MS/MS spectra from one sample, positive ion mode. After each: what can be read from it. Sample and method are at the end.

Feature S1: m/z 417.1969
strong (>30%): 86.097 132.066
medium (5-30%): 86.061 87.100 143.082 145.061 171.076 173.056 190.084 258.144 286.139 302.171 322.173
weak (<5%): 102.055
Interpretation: C17H29N4O8+; most likely C17H28N4O8 as [M+H]+. No structure assigned. (p = 0.99). It comes off at 55 s.
Candidates for C17H28N4O8 [M+H]+, with the chance of each: 7% CCC(C)C(NC(=O)C(CC(=O)O)NC(=O)CN)C(=O)N1CC(O)CC1C(=O)O (in silico) | 3% CC(C)CC(NC(=O)CNC(=O)C(N)CC(=O)O)C(=O)N1CC(O)CC1C(=O)O (in silico) | 90% none of these
Peaks: m/z 86.061 C4H8NO+ | m/z 86.097 C5H12N+ | m/z 102.055 C4H8NO2+ | m/z 132.066 C5H10NO3+ | m/z 143.082 C6H11N2O2+ | m/z 145.061 C5H9N2O3+ | m/z 171.076 C7H11N2O3+ | m/z 173.056 C6H9N2O4+ | m/z 258.144 C11H20N3O4+ | m/z 286.139 C12H20N3O5+ | m/z 302.171 C13H24N3O5+

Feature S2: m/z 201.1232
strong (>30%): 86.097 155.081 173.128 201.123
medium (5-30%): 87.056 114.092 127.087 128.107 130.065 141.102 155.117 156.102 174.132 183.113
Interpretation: The ion is C9H17N2O3+. Likely class: Carboxylic acids and derivatives. Possibly formed in the source. (p = 1.00). It comes off at 59 s.
Peaks: m/z 86.097 C5H12N+ | m/z 87.056 C3H7N2O+ | m/z 114.092 C6H12NO+ (loss of C3H5NO2) | m/z 127.087 C6H11N2O+ (loss of C3H6O2) | m/z 128.107 C7H14NO+ (loss of C2H3NO2) | m/z 130.065 C9H8N+ (loss of H9NO3) | m/z 141.102 C7H13N2O+ (loss of C2H4O2) | m/z 155.081 C7H11N2O2+ (loss of C2H6O) | m/z 155.117 C8H15N2O+ (loss of CH2O2) | m/z 156.102 C8H14NO2+ (loss of CH3NO) | m/z 173.128 C8H17N2O2+ (loss of CO) | m/z 183.113 C9H15N2O2+ (loss of H2O) | m/z 201.123 C9H17N2O3+ precursor

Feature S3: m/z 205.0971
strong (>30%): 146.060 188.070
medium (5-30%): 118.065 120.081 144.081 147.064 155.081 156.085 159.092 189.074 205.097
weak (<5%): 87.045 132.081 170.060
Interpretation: Putatively Tryptophan (C11H12N2O2, [M+H]+): NC(Cc1c[nH]c2ccccc12)C(=O)O The spectrum does not separate it from O=C(O)CNCc1c[nH]c2ccccc12. (Organoheterocyclic compounds / Indoles and derivatives). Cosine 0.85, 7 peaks. It comes off at 63 s.
Peaks: m/z 118.065 C8H8N+ (loss of C3H5NO2) | m/z 132.081 C9H10N+ (loss of C2H3NO2) | m/z 144.081 C10H10N+ (loss of CH3NO2) | m/z 146.060 C9H8NO+ (loss of C2H5NO) | m/z 159.092 C10H11N2+ (loss of CH2O2) | m/z 170.060 C11H8NO+ (loss of H2O + NH3) | m/z 188.070 C11H10NO2+ (loss of NH3) | m/z 205.097 C11H13N2O2+ precursor

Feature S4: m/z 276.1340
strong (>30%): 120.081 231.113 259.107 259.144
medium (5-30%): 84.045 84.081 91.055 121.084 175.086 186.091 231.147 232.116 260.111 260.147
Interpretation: The ion is C14H18N3O3+. Likely class: Carboxylic acids and derivatives. (p = 1.00). It comes off at 62 s.
Candidates for C14H17N3O3 [M+H]+, with the chance of each: 30% Cyclo(S-Phe-S-Gln), NC(=O)CCC1NC(=O)C(Cc2ccccc2)NC1=O | 70% none of these
Peaks: m/z 84.045 C4H6NO+ | m/z 84.081 C5H10N+ | m/z 91.055 C7H7+ | m/z 120.081 C8H10N+ | m/z 175.086 C10H11N2O+ | m/z 186.091 C12H12NO+ (loss of C2H6N2O2) | m/z 231.113 C13H15N2O2+ (loss of CH3NO) | m/z 259.107 C14H15N2O3+ (loss of NH3)

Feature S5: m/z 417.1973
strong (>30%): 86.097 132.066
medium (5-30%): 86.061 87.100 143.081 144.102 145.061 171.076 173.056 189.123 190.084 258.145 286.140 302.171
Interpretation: C17H29N4O8+; most likely C17H28N4O8 as [M+H]+. No structure assigned. (p = 0.98). It comes off at 61 s.
Candidates for C17H28N4O8 [M+H]+, with the chance of each: 7% CCC(C)C(NC(=O)C(CC(=O)O)NC(=O)CN)C(=O)N1CC(O)CC1C(=O)O (in silico) | 3% CC(C)CC(NC(=O)CNC(=O)C(N)CC(=O)O)C(=O)N1CC(O)CC1C(=O)O (in silico) | 90% none of these
Peaks: m/z 86.061 C4H8NO+ | m/z 86.097 C5H12N+ | m/z 132.066 C5H10NO3+ | m/z 143.081 C6H11N2O2+ | m/z 144.102 C7H14NO2+ | m/z 145.061 C5H9N2O3+ | m/z 171.076 C7H11N2O3+ | m/z 173.056 C6H9N2O4+ | m/z 189.123 C8H17N2O3+ | m/z 258.145 C11H20N3O4+ | m/z 286.140 C12H20N3O5+ | m/z 302.171 C13H24N3O5+

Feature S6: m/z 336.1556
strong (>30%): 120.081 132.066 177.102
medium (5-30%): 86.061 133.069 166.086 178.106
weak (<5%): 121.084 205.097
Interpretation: C16H22N3O5+; most likely C16H21N3O5 as [M+H]+. No structure assigned. Likely class: Carboxylic acids and derivatives. (p = 0.98). It comes off at 61 s.
Candidates for C16H21N3O5 [M+H]+, with the chance of each: 13% NCC(=O)NC(Cc1ccccc1)C(=O)N1CC(O)CC1C(=O)O (in silico) | 8% NC(Cc1ccccc1)C(=O)NCC(=O)N1CC(O)CC1C(=O)O (in silico) | 79% none of these
Peaks: m/z 86.061 C4H8NO+ | m/z 120.081 C8H10N+ | m/z 132.066 C5H10NO3+ | m/z 166.086 C9H12NO2+ | m/z 177.102 C10H13N2O+ | m/z 205.097 C11H13N2O2+

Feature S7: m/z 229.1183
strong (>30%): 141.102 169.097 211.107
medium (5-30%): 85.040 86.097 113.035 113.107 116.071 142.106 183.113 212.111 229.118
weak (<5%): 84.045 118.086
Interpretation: C10H17N2O4+; most likely C10H16N2O4 as [M+H]+. No structure assigned. Likely class: Carboxylic acids and derivatives. (p = 0.96). It comes off at 67 s.
Candidates for C10H16N2O4 [M+H]+, with the chance of each: 17% CC(C)CC1NC(=O)C(CC(=O)O)NC1=O | 4% 2-(5-butan-2-yl-3,6-dioxopiperazin-2-yl)acetic acid, CCC(C)C1NC(=O)C(CC(=O)O)NC1=O (in silico) | 79% none of these
Peaks: m/z 84.045 C4H6NO+ | m/z 85.040 C3H5N2O+ | m/z 86.097 C5H12N+ | m/z 113.035 C4H5N2O2+ | m/z 113.107 C6H13N2+ | m/z 116.071 C5H10NO2+ | m/z 118.086 C5H12NO2+ | m/z 141.102 C7H13N2O+ (loss of C3H4O3) | m/z 169.097 C8H13N2O2+ (loss of C2H4O2) | m/z 183.113 C9H15N2O2+ (loss of CH2O2) | m/z 211.107 C10H15N2O3+ (loss of H2O) | m/z 229.118 C10H17N2O4+ precursor

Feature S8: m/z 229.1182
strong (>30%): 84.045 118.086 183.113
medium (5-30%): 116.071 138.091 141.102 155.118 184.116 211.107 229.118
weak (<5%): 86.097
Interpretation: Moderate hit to Pyroglutamylvaline, CC(C)C(NC(=O)C1CCC(=O)N1)C(=O)O; C10H16N2O4 as [M+H]+. The formula is firmer than the structure. (Organic acids and derivatives / Carboxylic acids and derivatives). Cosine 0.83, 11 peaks. It comes off at 55 s.
Peaks: m/z 84.045 C4H6NO+ | m/z 86.097 C5H12N+ | m/z 116.071 C5H10NO2+ | m/z 118.086 C5H12NO2+ | m/z 138.091 C8H12NO+ (loss of C2H5NO3) | m/z 155.118 C8H15N2O+ (loss of C2H2O3) | m/z 183.113 C9H15N2O2+ (loss of CH2O2) | m/z 211.107 C10H15N2O3+ (loss of H2O) | m/z 229.118 C10H17N2O4+ precursor

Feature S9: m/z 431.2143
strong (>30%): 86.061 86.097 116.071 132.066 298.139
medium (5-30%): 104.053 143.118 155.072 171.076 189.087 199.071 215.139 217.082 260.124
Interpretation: C18H31N4O8+; most likely C18H30N4O8 as [M+H]+. No structure assigned. (p = 0.98). It comes off at 64 s.
Peaks: m/z 86.061 C4H8NO+ | m/z 86.097 C5H12N+ | m/z 116.071 C5H10NO2+ | m/z 132.066 C5H10NO3+ | m/z 143.118 C7H15N2O+ | m/z 155.072 C11H9N+• | m/z 171.076 C7H11N2O3+ | m/z 189.087 C7H13N2O4+ | m/z 199.071 C8H11N2O4+ | m/z 215.139 C10H19N2O3+ | m/z 217.082 C8H13N2O5+ | m/z 260.124 C10H18N3O5+ | m/z 298.139 C13H20N3O5+

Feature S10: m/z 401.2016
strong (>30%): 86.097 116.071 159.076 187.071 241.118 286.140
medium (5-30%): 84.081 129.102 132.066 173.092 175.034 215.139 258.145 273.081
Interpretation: C17H29N4O7+; most likely C17H28N4O7 as [M+H]+. No structure assigned. Likely class: Carboxylic acids and derivatives. (p = 0.92). It comes off at 61 s.
Peaks: m/z 84.081 C5H10N+ | m/z 86.097 C5H12N+ | m/z 116.071 C5H10NO2+ | m/z 129.102 C6H13N2O+ | m/z 132.066 C5H10NO3+ | m/z 159.076 C6H11N2O3+ | m/z 173.092 C7H13N2O3+ | m/z 175.034 C5H7N2O5+ | m/z 187.071 C7H11N2O4+ | m/z 215.139 C10H19N2O3+ | m/z 241.118 C11H17N2O4+ | m/z 258.145 C11H20N3O4+ | m/z 286.140 C12H20N3O5+

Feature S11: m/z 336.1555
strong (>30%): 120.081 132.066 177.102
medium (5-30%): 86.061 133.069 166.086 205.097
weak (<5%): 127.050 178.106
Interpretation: C16H22N3O5+; most likely C16H21N3O5 as [M+H]+. No structure assigned. Likely class: Carboxylic acids and derivatives. (p = 0.97). It comes off at 67 s.
Candidates for C16H21N3O5 [M+H]+, with the chance of each: 13% NCC(=O)NC(Cc1ccccc1)C(=O)N1CC(O)CC1C(=O)O (in silico) | 8% NC(Cc1ccccc1)C(=O)NCC(=O)N1CC(O)CC1C(=O)O (in silico) | 79% none of these
Peaks: m/z 86.061 C4H8NO+ | m/z 120.081 C8H10N+ | m/z 127.050 C5H7N2O2+ | m/z 132.066 C5H10NO3+ | m/z 166.086 C9H12NO2+ | m/z 177.102 C10H13N2O+ | m/z 205.097 C11H13N2O2+

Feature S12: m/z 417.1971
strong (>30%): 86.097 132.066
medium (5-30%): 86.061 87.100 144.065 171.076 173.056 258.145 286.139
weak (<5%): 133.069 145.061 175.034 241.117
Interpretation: C17H29N4O8+; most likely C17H28N4O8 as [M+H]+. No structure assigned. (p = 0.98). It comes off at 67 s.
Candidates for C17H28N4O8 [M+H]+, with the chance of each: 7% CCC(C)C(NC(=O)C(CC(=O)O)NC(=O)CN)C(=O)N1CC(O)CC1C(=O)O (in silico) | 3% CC(C)CC(NC(=O)CNC(=O)C(N)CC(=O)O)C(=O)N1CC(O)CC1C(=O)O (in silico) | 90% none of these
Peaks: m/z 86.061 C4H8NO+ | m/z 86.097 C5H12N+ | m/z 132.066 C5H10NO3+ | m/z 144.065 C6H10NO3+ | m/z 145.061 C5H9N2O3+ | m/z 171.076 C7H11N2O3+ | m/z 173.056 C6H9N2O4+ | m/z 241.117 C11H17N2O4+ | m/z 258.145 C11H20N3O4+ | m/z 286.139 C12H20N3O5+

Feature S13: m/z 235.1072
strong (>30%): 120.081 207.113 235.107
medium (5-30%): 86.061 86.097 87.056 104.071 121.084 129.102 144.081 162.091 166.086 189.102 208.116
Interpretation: The ion is C12H15N2O3+. Likely class: Carboxylic acids and derivatives. (p = 1.00). It comes off at 58 s.
Peaks: m/z 86.061 C4H8NO+ | m/z 87.056 C3H7N2O+ | m/z 104.071 C4H10NO2+ | m/z 120.081 C8H10N+ | m/z 144.081 C10H10N+ (loss of C2H5NO3) | m/z 162.091 C10H12NO+ (loss of C2H3NO2) | m/z 166.086 C9H12NO2+ (loss of C3H3NO) | m/z 189.102 C11H13N2O+ (loss of CH2O2) | m/z 207.113 C11H15N2O2+ (loss of CO) | m/z 235.107 C12H15N2O3+ precursor

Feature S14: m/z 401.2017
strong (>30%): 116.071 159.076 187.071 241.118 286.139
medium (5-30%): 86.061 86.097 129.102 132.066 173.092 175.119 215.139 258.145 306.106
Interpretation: C17H29N4O7+; most likely C17H28N4O7 as [M+H]+. No structure assigned. Likely class: Carboxylic acids and derivatives. (p = 0.93). It comes off at 54 s.
Peaks: m/z 86.061 C4H8NO+ | m/z 86.097 C5H12N+ | m/z 116.071 C5H10NO2+ | m/z 129.102 C6H13N2O+ | m/z 132.066 C5H10NO3+ | m/z 159.076 C6H11N2O3+ | m/z 173.092 C7H13N2O3+ | m/z 175.119 C6H15N4O2+ | m/z 187.071 C7H11N2O4+ | m/z 215.139 C10H19N2O3+ | m/z 241.118 C11H17N2O4+ | m/z 258.145 C11H20N3O4+ | m/z 286.139 C12H20N3O5+

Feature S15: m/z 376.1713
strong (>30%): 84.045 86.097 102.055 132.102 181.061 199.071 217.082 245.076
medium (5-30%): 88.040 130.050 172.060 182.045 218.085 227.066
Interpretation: C15H26N3O8+; most likely C15H25N3O8 as [M+H]+. No structure assigned. Likely class: Polypeptides. (p = 0.98). It comes off at 65 s.
Candidates for C15H25N3O8 [M+H]+, with the chance of each: 10% Asp-Glu-Leu, CC(C)CC(NC(=O)C(CCC(=O)O)NC(=O)C(N)CC(=O)O)C(=O)O | 7% Asp-Glu-Ile, CCC(C)C(NC(=O)C(CCC(=O)O)NC(=O)C(N)CC(=O)O)C(=O)O | 4% Glu-Asp-Ile, CCC(C)C(NC(=O)C(CC(=O)O)NC(=O)C(N)CCC(=O)O)C(=O)O | 79% none of these
Peaks: m/z 84.045 C4H6NO+ | m/z 86.097 C5H12N+ | m/z 88.040 C3H6NO2+ | m/z 102.055 C4H8NO2+ | m/z 130.050 C5H8NO3+ | m/z 132.102 C6H14NO2+ | m/z 172.060 C7H10NO4+ | m/z 181.061 C8H9N2O3+ | m/z 182.045 C8H8NO4+ | m/z 199.071 C8H11N2O4+ | m/z 217.082 C8H13N2O5+ | m/z 227.066 C9H11N2O5+ | m/z 245.076 C9H13N2O6+

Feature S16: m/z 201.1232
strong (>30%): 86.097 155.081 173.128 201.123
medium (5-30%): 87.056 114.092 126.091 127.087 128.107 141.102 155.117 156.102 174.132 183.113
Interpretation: The ion is C9H17N2O3+. Likely class: Carboxylic acids and derivatives. Possibly formed in the source. (p = 1.00). It comes off at 53 s.
Peaks: m/z 86.097 C5H12N+ | m/z 87.056 C3H7N2O+ | m/z 114.092 C6H12NO+ (loss of C3H5NO2) | m/z 126.091 C7H12NO+ (loss of C2H5NO2) | m/z 127.087 C6H11N2O+ (loss of C3H6O2) | m/z 128.107 C7H14NO+ (loss of C2H3NO2) | m/z 141.102 C7H13N2O+ (loss of C2H4O2) | m/z 155.081 C7H11N2O2+ (loss of C2H6O) | m/z 155.117 C8H15N2O+ (loss of CH2O2) | m/z 156.102 C8H14NO2+ (loss of CH3NO) | m/z 173.128 C8H17N2O2+ (loss of CO) | m/z 183.113 C9H15N2O2+ (loss of H2O) | m/z 201.123 C9H17N2O3+ precursor

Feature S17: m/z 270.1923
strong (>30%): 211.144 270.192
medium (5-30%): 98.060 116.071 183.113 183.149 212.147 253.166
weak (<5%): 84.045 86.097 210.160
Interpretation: C12H24N5O2+; most likely C12H23N5O2 as [M+H]+. No structure assigned. Likely class: Carboxylic acids and derivatives. (p = 0.96). It comes off at 62 s.
Candidates for C12H23N5O2 [M+H]+, with the chance of each: 42% cyclo(L-Leu-Arg), CC(C)CC1NC(=O)C(CCCNC(=N)N)NC1=O | 8% CCC(C)C1NC(=O)C(CCCNC(=N)N)NC1=O (in silico) | 50% none of these
Peaks: m/z 84.045 C4H6NO+ | m/z 86.097 C5H12N+ | m/z 98.060 C5H8NO+ | m/z 116.071 C5H10NO2+ | m/z 183.113 C9H15N2O2+ (loss of C3H9N3) | m/z 183.149 C10H19N2O+ (loss of C2H5N3O) | m/z 210.160 C11H20N3O+ (loss of CH4N2O) | m/z 211.144 C11H19N2O2+ (loss of CH5N3) | m/z 253.166 C12H21N4O2+ (loss of NH3) | m/z 270.192 C12H24N5O2+ precursor

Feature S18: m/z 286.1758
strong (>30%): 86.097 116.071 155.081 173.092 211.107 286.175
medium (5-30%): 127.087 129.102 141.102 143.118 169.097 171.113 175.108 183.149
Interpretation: C13H24N3O4+; most likely C13H23N3O4 as [M+H]+. No structure assigned. (p = 0.99). It comes off at 66 s.
Peaks: m/z 86.097 C5H12N+ | m/z 116.071 C5H10NO2+ | m/z 127.087 C6H11N2O+ | m/z 129.102 C6H13N2O+ | m/z 141.102 C7H13N2O+ | m/z 143.118 C7H15N2O+ | m/z 155.081 C7H11N2O2+ | m/z 169.097 C8H13N2O2+ | m/z 171.113 C8H15N2O2+ | m/z 173.092 C7H13N2O3+ | m/z 175.108 C7H15N2O3+ | m/z 183.149 C10H19N2O+ | m/z 211.107 C10H15N2O3+ (loss of C3H9NO) | m/z 286.175 C13H24N3O4+ precursor

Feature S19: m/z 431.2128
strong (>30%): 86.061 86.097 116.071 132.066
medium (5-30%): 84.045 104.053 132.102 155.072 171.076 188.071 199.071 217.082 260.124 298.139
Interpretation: C18H31N4O8+; most likely C18H30N4O8 as [M+H]+. No structure assigned. (p = 0.98). It comes off at 58 s.
Peaks: m/z 84.045 C4H6NO+ | m/z 86.061 C4H8NO+ | m/z 86.097 C5H12N+ | m/z 116.071 C5H10NO2+ | m/z 132.066 C5H10NO3+ | m/z 132.102 C6H14NO2+ | m/z 171.076 C7H11N2O3+ | m/z 188.071 C11H10NO2+ | m/z 199.071 C8H11N2O4+ | m/z 217.082 C8H13N2O5+ | m/z 260.124 C10H18N3O5+ | m/z 298.139 C13H20N3O5+

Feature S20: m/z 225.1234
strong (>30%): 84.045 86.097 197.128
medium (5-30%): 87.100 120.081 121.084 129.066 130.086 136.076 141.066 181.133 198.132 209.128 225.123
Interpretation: The ion is C11H17N2O3+. (p = 1.00). It comes off at 55 s.
Peaks: m/z 84.045 C4H6NO+ | m/z 86.097 C5H12N+ | m/z 120.081 C8H10N+ | m/z 129.066 C5H9N2O2+ (loss of C6H8O) | m/z 130.086 C6H12NO2+ (loss of C5H5NO) | m/z 136.076 C8H10NO+ (loss of C3H7NO2) | m/z 141.066 C6H9N2O2+ (loss of C5H8O) | m/z 181.133 C10H17N2O+ (loss of CO2) | m/z 197.128 C10H17N2O2+ (loss of CO) | m/z 225.123 C11H17N2O3+ precursor

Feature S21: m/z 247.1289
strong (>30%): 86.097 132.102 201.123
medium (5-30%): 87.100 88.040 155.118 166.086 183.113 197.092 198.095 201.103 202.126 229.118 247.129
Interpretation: The ion is C10H19N2O5+. (p = 1.00). It comes off at 55 s.
Peaks: m/z 86.097 C5H12N+ | m/z 88.040 C3H6NO2+ | m/z 132.102 C6H14NO2+ | m/z 155.118 C8H15N2O+ (loss of C2H4O4) | m/z 166.086 C9H12NO2+ (loss of CH7NO3) | m/z 183.113 C9H15N2O2+ (loss of CH2O2 + H2O) | m/z 197.092 C9H13N2O3+ (loss of CH6O2) | m/z 201.123 C9H17N2O3+ (loss of CH2O2) | m/z 229.118 C10H17N2O4+ (loss of H2O) | m/z 247.129 C10H19N2O5+ precursor

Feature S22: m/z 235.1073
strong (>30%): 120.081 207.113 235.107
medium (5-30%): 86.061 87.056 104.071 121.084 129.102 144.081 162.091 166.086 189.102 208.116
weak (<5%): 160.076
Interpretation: The ion is C12H15N2O3+. Likely class: Carboxylic acids and derivatives. (p = 1.00). It comes off at 64 s.
Peaks: m/z 86.061 C4H8NO+ | m/z 87.056 C3H7N2O+ | m/z 104.071 C4H10NO2+ | m/z 120.081 C8H10N+ | m/z 144.081 C10H10N+ (loss of C2H5NO3) | m/z 160.076 C10H10NO+ (loss of C2H5NO2) | m/z 162.091 C10H12NO+ (loss of C2H3NO2) | m/z 166.086 C9H12NO2+ (loss of C3H3NO) | m/z 189.102 C11H13N2O+ (loss of CH2O2) | m/z 207.113 C11H15N2O2+ (loss of CO) | m/z 235.107 C12H15N2O3+ precursor

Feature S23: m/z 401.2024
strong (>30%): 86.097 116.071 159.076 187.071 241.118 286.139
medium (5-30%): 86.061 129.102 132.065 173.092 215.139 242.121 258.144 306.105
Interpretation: C17H29N4O7+; most likely C17H28N4O7 as [M+H]+. No structure assigned. Likely class: Carboxylic acids and derivatives. (p = 0.94). It comes off at 67 s.
Peaks: m/z 86.061 C4H8NO+ | m/z 86.097 C5H12N+ | m/z 116.071 C5H10NO2+ | m/z 129.102 C6H13N2O+ | m/z 132.065 C5H10NO3+ | m/z 159.076 C6H11N2O3+ | m/z 173.092 C7H13N2O3+ | m/z 187.071 C7H11N2O4+ | m/z 215.139 C10H19N2O3+ | m/z 241.118 C11H17N2O4+ | m/z 258.144 C11H20N3O4+ | m/z 286.139 C12H20N3O5+

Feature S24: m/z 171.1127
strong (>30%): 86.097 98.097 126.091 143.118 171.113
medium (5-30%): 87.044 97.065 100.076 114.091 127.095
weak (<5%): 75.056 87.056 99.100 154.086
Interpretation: The ion is C8H15N2O2+. Likely class: Carboxylic acids and derivatives. (p = 1.00). It comes off at 55 s.
Peaks: m/z 75.056 C2H7N2O+ (loss of C6H8O) | m/z 86.097 C5H12N+ (loss of C3H3NO2) | m/z 87.044 C4H7O2+ (loss of C4H8N2) | m/z 87.056 C3H7N2O+ (loss of C5H8O) | m/z 97.065 C6H9O+ (loss of C2H6N2O) | m/z 98.097 C6H12N+ (loss of C2H3NO2) | m/z 100.076 C5H10NO+ (loss of C3H5NO) | m/z 114.091 C6H12NO+ (loss of C2H3NO) | m/z 126.091 C7H12NO+ (loss of CH3NO) | m/z 143.118 C7H15N2O+ (loss of CO) | m/z 154.086 C8H12NO2+ (loss of NH3) | m/z 171.113 C8H15N2O2+ precursor

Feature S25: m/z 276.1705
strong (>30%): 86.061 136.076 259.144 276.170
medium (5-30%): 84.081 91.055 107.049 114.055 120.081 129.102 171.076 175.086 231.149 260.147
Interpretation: The ion is C15H22N3O2+. Likely class: Carboxylic acids and derivatives. (p = 1.00). It comes off at 53 s.
Candidates for C15H21N3O2 [M+H]+, with the chance of each: 41% 3-(4-aminobutyl)-6-benzylpiperazine-2,5-dione, NCCCCC1NC(=O)C(Cc2ccccc2)NC1=O | 59% none of these
Peaks: m/z 84.081 C5H10N+ | m/z 86.061 C4H8NO+ | m/z 91.055 C7H7+ | m/z 107.049 C7H7O+ | m/z 114.055 C5H8NO2+ | m/z 120.081 C8H10N+ | m/z 129.102 C6H13N2O+ | m/z 136.076 C8H10NO+ | m/z 175.086 C10H11N2O+ | m/z 231.149 C14H19N2O+ (loss of CH3NO) | m/z 259.144 C15H19N2O2+ (loss of NH3) | m/z 276.170 C15H22N3O2+ precursor

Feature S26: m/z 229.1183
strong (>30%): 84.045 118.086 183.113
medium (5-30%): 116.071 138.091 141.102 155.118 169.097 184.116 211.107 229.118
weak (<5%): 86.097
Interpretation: [M+H]+ of C10H16N2O4. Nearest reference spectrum Pyroglutamylvaline, CC(C)C(NC(=O)C1CCC(=O)N1)C(=O)O; the fit is partial, so an isomer is as likely. Belongs to Organic acids and derivatives / Carboxylic acids and derivatives. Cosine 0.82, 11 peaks. It comes off at 61 s.
Peaks: m/z 84.045 C4H6NO+ | m/z 86.097 C5H12N+ | m/z 116.071 C5H10NO2+ | m/z 118.086 C5H12NO2+ | m/z 138.091 C8H12NO+ (loss of C2H5NO3) | m/z 155.118 C8H15N2O+ (loss of C2H2O3) | m/z 183.113 C9H15N2O2+ (loss of CH2O2) | m/z 211.107 C10H15N2O3+ (loss of H2O) | m/z 229.118 C10H17N2O4+ precursor

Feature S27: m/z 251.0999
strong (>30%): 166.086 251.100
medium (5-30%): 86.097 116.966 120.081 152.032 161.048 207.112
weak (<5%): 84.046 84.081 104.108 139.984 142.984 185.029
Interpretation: C10H16N2NaO4+; most likely C10H16N2O4 as [M+Na]+. No structure assigned. Likely class: Carboxylic acids and derivatives. (p = 0.93). It comes off at 62 s.
Candidates for C10H16N2O4 [M+Na]+, with the chance of each: 13% Pyroglutamylvaline, CC(C)C(NC(=O)C1CCC(=O)N1)C(=O)O | 6% 3-(3,6-dioxo-5-propan-2-ylpiperazin-2-yl)propanoic acid, CC(C)C1NC(=O)C(CCC(=O)O)NC1=O | 81% none of these
Peaks: m/z 84.081 C5H10N+ | m/z 86.097 C5H12N+ | m/z 104.108 C5H14NO+ | m/z 120.081 C8H10N+ | m/z 152.032 C5H7NNaO3+ (loss of C5H9NO) | m/z 166.086 C9H12NO2+ (loss of CH4NNaO2) | m/z 251.100 C10H16N2NaO4+ precursor

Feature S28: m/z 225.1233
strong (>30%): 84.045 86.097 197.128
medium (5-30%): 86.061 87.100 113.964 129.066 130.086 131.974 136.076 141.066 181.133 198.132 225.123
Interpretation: The ion is C11H17N2O3+. (p = 1.00). It comes off at 66 s.
Peaks: m/z 84.045 C4H6NO+ | m/z 86.061 C4H8NO+ | m/z 86.097 C5H12N+ | m/z 129.066 C5H9N2O2+ (loss of C6H8O) | m/z 130.086 C6H12NO2+ (loss of C5H5NO) | m/z 136.076 C8H10NO+ (loss of C3H7NO2) | m/z 141.066 C6H9N2O2+ (loss of C5H8O) | m/z 181.133 C10H17N2O+ (loss of CO2) | m/z 197.128 C10H17N2O2+ (loss of CO) | m/z 225.123 C11H17N2O3+ precursor

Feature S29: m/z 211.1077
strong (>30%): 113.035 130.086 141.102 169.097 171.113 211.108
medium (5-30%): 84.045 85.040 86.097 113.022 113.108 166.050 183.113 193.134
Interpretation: Tentative composition C10H15N2O3+. Likely class: Carboxylic acids and derivatives. Possibly formed in the source. (p = 0.78). It comes off at 63 s.
Peaks: m/z 84.045 C4H6NO+ | m/z 85.040 C3H5N2O+ | m/z 86.097 C5H12N+ | m/z 113.035 C4H5N2O2+ (loss of C6H10O) | m/z 113.108 C6H13N2+ (loss of C4H2O3) | m/z 130.086 C6H12NO2+ (loss of C4H3NO) | m/z 141.102 C7H13N2O+ (loss of C3H2O2) | m/z 166.050 C8H8NO3+ (loss of C2H7N) | m/z 169.097 C8H13N2O2+ (loss of C2H2O) | m/z 183.113 C9H15N2O2+ (loss of CO) | m/z 211.108 C10H15N2O3+ precursor

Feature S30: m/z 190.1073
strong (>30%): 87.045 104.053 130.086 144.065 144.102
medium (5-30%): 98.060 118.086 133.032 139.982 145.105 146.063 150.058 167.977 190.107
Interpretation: The ion is C8H16NO4+. Likely class: Carboxylic acids and derivatives. (p = 1.00). It comes off at 68 s.
Peaks: m/z 87.045 C4H7O2+ | m/z 98.060 C5H8NO+ (loss of C3H8O3) | m/z 118.086 C5H12NO2+ (loss of C3H4O2) | m/z 130.086 C6H12NO2+ (loss of C2H4O2) | m/z 144.065 C6H10NO3+ (loss of C2H6O) | m/z 144.102 C7H14NO2+ (loss of CH2O2) | m/z 190.107 C8H16NO4+ precursor

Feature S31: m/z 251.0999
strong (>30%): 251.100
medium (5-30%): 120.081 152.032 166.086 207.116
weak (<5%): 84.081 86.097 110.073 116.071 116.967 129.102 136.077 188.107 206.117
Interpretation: C10H16N2NaO4+; most likely C10H16N2O4 as [M+Na]+. No structure assigned. Likely class: Carboxylic acids and derivatives. (p = 0.96). It comes off at 56 s.
Candidates for C10H16N2O4 [M+Na]+, with the chance of each: 13% Pyroglutamylvaline, CC(C)C(NC(=O)C1CCC(=O)N1)C(=O)O | 6% 3-(3,6-dioxo-5-propan-2-ylpiperazin-2-yl)propanoic acid, CC(C)C1NC(=O)C(CCC(=O)O)NC1=O | 81% none of these
Peaks: m/z 84.081 C5H10N+ | m/z 86.097 C5H12N+ | m/z 116.071 C5H10NO2+ | m/z 120.081 C8H10N+ | m/z 129.102 C6H13N2O+ | m/z 152.032 C5H7NNaO3+ (loss of C5H9NO) | m/z 166.086 C9H12NO2+ (loss of CH4NNaO2) | m/z 251.100 C10H16N2NaO4+ precursor

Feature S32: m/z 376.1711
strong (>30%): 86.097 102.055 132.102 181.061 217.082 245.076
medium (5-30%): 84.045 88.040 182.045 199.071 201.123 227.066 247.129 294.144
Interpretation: C15H26N3O8+; most likely C15H25N3O8 as [M+H]+. No structure assigned. Likely class: Polypeptides. (p = 0.98). It comes off at 59 s.
Candidates for C15H25N3O8 [M+H]+, with the chance of each: 10% Asp-Glu-Leu, CC(C)CC(NC(=O)C(CCC(=O)O)NC(=O)C(N)CC(=O)O)C(=O)O | 7% Asp-Glu-Ile, CCC(C)C(NC(=O)C(CCC(=O)O)NC(=O)C(N)CC(=O)O)C(=O)O | 4% Glu-Asp-Ile, CCC(C)C(NC(=O)C(CC(=O)O)NC(=O)C(N)CCC(=O)O)C(=O)O | 79% none of these
Peaks: m/z 84.045 C4H6NO+ | m/z 86.097 C5H12N+ | m/z 88.040 C3H6NO2+ | m/z 102.055 C4H8NO2+ | m/z 132.102 C6H14NO2+ | m/z 181.061 C8H9N2O3+ | m/z 182.045 C8H8NO4+ | m/z 199.071 C8H11N2O4+ | m/z 201.123 C9H17N2O3+ | m/z 217.082 C8H13N2O5+ | m/z 227.066 C9H11N2O5+ | m/z 245.076 C9H13N2O6+ | m/z 247.129 C10H19N2O5+ | m/z 294.144 C14H20N3O4+ (loss of CH6O4)

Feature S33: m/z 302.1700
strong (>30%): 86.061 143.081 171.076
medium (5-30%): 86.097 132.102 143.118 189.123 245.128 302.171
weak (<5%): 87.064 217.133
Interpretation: C13H24N3O5+; most likely C13H23N3O5 as [M+H]+. No structure assigned. Likely class: Carboxylic acids and derivatives. (p = 0.97). It comes off at 64 s.
Candidates for C13H23N3O5 [M+H]+, with the chance of each: 10% CC(C)CC(NC(=O)CNC(=O)C1CC(O)CN1)C(=O)O (in silico) | 6% CCC(C)C(NC(=O)CNC(=O)C1CC(O)CN1)C(=O)O (in silico) | 84% none of these
Peaks: m/z 86.061 C4H8NO+ | m/z 86.097 C5H12N+ | m/z 132.102 C6H14NO2+ | m/z 143.081 C6H11N2O2+ | m/z 143.118 C7H15N2O+ | m/z 171.076 C7H11N2O3+ | m/z 189.123 C8H17N2O3+ | m/z 302.171 C13H24N3O5+ precursor

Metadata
Sample origin: Rothia sp.
MS platform: Q-Exactive
Preparation in this study: Methanol extracts of Rothia isolates analysed by non-targeted LC-MS/MS on a Q-Exactive.
Sample metadata: strain: isolate 32; extract: methanol
Dataset: Rothia Isolates
Accession: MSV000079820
